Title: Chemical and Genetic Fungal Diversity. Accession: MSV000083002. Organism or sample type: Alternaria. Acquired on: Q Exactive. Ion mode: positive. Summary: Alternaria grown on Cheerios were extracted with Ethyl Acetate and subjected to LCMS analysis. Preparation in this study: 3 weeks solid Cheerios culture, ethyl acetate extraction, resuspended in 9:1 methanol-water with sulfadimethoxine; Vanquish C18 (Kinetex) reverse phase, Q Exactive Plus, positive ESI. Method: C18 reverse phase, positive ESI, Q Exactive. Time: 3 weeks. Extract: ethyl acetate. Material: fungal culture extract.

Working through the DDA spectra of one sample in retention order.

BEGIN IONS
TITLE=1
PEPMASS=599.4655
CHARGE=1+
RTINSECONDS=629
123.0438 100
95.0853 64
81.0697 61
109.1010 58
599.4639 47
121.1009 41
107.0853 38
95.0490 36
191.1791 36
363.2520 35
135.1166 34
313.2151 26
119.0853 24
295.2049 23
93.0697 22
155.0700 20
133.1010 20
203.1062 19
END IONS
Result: The ion is C38H63O5+. Confidence 0.96.
Peak assignments: 599.4639 C38H63O5+ precursor; 363.2520 C22H35O4+; 313.2151 C21H29O2+; 295.2049 C21H27O+; 203.1062 C13H15O2+; 191.1791 C14H23+; 155.0700 C8H11O3+; 135.1166 C10H15+; 133.1010 C10H13+; 123.0438 C7H7O2+; 119.0853 C9H11+; 109.1010 C8H13+; 107.0853 C8H11+; 95.0853 C7H11+; 95.0490 C6H7O+; 93.0697 C7H9+; 81.0697 C6H9+

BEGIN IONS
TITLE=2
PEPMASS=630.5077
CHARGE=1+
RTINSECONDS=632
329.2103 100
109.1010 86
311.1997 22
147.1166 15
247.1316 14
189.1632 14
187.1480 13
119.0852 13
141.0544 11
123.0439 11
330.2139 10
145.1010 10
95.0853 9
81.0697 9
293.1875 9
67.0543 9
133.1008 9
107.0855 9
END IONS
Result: Ion C39H68NO5+, likely [M+NH4]+ of C39H64O5; structure open. Confidence 0.81.
Peak assignments: 329.2103 C21H29O3+; 311.1997 C21H27O2+; 247.1316 C15H19O3+; 189.1632 C14H21+; 187.1480 C14H19+; 147.1166 C11H15+; 145.1010 C11H13+; 141.0544 C7H9O3+; 133.1008 C10H13+; 123.0439 C7H7O2+; 119.0852 C9H11+; 109.1010 C8H13+; 107.0855 C8H11+; 95.0853 C7H11+; 81.0697 C6H9+; 67.0543 C5H7+

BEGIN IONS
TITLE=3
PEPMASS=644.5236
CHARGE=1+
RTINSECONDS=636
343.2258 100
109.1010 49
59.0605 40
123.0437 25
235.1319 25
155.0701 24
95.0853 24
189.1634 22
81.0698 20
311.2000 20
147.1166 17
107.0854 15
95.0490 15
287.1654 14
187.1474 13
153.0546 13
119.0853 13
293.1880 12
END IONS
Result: Ion C40H70NO5+, likely [M+NH4]+ of C40H66O5; structure open. Confidence 0.98.
Peak assignments: 343.2258 C22H31O3+; 311.2000 C21H27O2+; 287.1654 C21H21N+•; 235.1319 C14H19O3+; 189.1634 C14H21+; 187.1474 C14H19+; 155.0701 C8H11O3+; 153.0546 C8H9O3+; 147.1166 C11H15+; 123.0437 C7H7O2+; 119.0853 C9H11+; 109.1010 C8H13+; 107.0854 C8H11+; 95.0853 C7H11+; 95.0490 C6H7O+; 81.0698 C6H9+
